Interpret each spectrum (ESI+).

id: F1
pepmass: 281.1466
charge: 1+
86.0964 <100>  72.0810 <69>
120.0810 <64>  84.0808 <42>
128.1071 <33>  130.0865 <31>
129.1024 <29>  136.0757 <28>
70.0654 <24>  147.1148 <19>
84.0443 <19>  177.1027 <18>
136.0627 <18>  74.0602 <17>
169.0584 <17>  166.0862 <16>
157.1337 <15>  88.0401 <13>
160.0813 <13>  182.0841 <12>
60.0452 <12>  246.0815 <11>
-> Ion formula C12H22N2NaO4+; adduct and structure open. This ion alone may not settle the call. Elutes at 1.0 min.

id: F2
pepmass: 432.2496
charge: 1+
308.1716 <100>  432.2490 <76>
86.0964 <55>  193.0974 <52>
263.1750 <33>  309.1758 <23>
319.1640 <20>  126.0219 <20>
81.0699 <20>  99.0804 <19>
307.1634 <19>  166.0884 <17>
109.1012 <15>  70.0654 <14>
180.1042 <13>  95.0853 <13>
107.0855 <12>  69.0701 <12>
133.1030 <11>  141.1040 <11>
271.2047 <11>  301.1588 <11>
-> Ion formula C23H34N3O5+; adduct and structure open. This ion alone may not settle the call. Elutes at 3.0 min.

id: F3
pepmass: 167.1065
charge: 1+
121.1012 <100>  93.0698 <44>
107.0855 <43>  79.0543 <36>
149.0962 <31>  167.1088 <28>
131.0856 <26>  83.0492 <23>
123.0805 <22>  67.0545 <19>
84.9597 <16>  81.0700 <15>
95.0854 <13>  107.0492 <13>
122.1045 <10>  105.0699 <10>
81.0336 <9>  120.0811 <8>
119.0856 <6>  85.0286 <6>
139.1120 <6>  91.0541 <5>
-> Ion formula C10H15O2+; adduct and structure open. Elutes at 3.1 min.

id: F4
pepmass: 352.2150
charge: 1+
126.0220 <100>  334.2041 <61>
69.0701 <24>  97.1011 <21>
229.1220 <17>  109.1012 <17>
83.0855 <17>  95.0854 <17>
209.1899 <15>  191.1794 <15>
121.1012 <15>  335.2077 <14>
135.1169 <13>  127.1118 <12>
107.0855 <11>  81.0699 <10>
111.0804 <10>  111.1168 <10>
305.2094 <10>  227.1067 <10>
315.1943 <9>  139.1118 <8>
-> Ion C16H34NO5S+, likely [M+H]+ of C16H33NO5S; structure open. Class: Fatty Acyls. Elutes at 3.2 min.

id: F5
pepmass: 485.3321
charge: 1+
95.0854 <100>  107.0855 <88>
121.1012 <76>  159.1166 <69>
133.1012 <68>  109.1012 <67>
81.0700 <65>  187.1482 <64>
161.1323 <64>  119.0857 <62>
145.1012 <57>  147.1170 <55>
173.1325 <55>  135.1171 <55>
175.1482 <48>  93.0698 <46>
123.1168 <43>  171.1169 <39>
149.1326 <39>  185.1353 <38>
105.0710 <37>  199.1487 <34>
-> C27H46N2NaO4+ fits the precursor and fragments; [M+Na]+ of C27H46N2O4. Structure not assigned. Elutes at 4.6 min.

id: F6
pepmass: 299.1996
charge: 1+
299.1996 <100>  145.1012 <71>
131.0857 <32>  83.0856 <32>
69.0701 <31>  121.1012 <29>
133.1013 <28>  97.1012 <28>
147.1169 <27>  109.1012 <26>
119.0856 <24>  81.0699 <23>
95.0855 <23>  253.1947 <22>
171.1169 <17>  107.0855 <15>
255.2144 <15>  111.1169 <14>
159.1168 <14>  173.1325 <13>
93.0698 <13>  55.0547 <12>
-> Ion formula C20H27O2+; adduct and structure open. Elutes at 4.7 min.
Possible structures for C20H28O3 [M+H-H2O]+ (probability): 0.20 CC(C)(O)c1ccc2c(c1)CCC1C(C)(C(=O)O)CCCC21C; 0.80 none of these

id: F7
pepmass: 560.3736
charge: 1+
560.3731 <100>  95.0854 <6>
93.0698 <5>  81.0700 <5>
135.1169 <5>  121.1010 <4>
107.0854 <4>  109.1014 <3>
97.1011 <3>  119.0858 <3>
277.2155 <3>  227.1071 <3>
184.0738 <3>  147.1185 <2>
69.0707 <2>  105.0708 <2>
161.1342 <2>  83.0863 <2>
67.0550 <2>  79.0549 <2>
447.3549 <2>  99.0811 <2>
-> Lipid: LPC 21:3 (C29H54NO7P, [M+H]+). Elutes at 5.1 min.

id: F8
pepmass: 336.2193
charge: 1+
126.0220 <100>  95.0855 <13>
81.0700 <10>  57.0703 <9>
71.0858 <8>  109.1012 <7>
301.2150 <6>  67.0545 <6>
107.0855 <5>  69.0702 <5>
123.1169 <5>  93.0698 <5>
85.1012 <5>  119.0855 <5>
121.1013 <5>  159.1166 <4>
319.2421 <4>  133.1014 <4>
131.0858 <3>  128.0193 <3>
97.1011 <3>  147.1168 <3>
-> Ion C16H34NO4S+, likely [M+H]+ of C16H33NO4S; structure open. Elutes at 5.1 min.
Possible structures for C16H33NO4S [M+H]+ (probability): 0.49 N-tetradecanoyl-taurine, CCCCCCCCCCCCCC(=O)NCCS(=O)(=O)O; 0.51 none of these

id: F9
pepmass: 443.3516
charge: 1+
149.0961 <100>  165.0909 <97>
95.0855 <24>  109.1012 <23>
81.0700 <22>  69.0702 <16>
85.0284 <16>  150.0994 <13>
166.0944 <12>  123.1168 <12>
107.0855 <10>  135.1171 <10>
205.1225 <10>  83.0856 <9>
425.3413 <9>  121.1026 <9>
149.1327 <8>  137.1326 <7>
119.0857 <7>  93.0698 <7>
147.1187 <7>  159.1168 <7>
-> Level 3: related to the [M+H]+ ion of 11-oxo-alpha-amyrin, CC1CCC2(C)CCC3(C)C(=CC(=O)C4C5(C)CCC(O)C(C)(C)C5CCC43C)C2C1C, with +O -CH2 (+1.9793 Da). That gives C29H46O3 ([M+H]+). Treat the relationship as a lead only. Elutes at 5.3 min.

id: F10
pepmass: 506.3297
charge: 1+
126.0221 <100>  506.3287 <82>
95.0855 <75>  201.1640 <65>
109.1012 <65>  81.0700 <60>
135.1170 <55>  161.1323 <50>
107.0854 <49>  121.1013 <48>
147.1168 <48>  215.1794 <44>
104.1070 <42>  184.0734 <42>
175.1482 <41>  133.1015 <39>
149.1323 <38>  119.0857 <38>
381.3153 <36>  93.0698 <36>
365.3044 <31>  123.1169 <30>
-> Level 3: related to the [M+H-2H2O]+ ion of Taurochenodeoxycholic acid, CC(CCC(=O)NCCS(=O)(=O)O)C1CCC2C3C(O)CC4CC(O)CCC4(C)C3CCC12C, with +C3H6 (+42.0470 Da). Ion formula C29H48NO4S+. Treat the relationship as a lead only. Elutes at 5.3 min.

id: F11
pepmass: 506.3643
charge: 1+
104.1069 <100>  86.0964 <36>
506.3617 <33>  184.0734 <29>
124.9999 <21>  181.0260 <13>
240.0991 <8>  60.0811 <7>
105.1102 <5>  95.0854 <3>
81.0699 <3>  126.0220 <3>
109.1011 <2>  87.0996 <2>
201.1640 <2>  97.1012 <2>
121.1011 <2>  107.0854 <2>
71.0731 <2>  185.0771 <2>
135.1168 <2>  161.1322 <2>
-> Ion C26H53NO6P+, likely [M+H]+ of C26H52NO6P; structure open. Class: Glycerophospholipids. Elutes at 5.3 min.

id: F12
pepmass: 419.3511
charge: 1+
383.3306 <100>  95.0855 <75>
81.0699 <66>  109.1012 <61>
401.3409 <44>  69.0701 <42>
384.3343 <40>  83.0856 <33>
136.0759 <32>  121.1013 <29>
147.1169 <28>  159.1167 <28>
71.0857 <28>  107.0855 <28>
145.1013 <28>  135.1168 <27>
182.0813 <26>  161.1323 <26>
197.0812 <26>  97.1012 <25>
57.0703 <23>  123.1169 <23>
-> Ion formula C27H47O3+; adduct and structure open. Elutes at 5.4 min.

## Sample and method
Organism or sample type: Mus musculus
Mass spectrometer: Q-Exactive
Preparation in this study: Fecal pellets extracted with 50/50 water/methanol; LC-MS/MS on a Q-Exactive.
Run details: time: collection 9; genotype: LDLR knockout; cage: 1; material: feces; dose: 8 weeks; extract: 50/50 water/methanol; setting: In chamber; latitude and longitude as deposited: 32.84 N, 117.26 W; medium: high-fat diet; treatment: intermittent hypoxia (IHH)
Data set: Mouse Fecal Metabolites
Keywords: Mouse, Fecal, Feces
MassIVE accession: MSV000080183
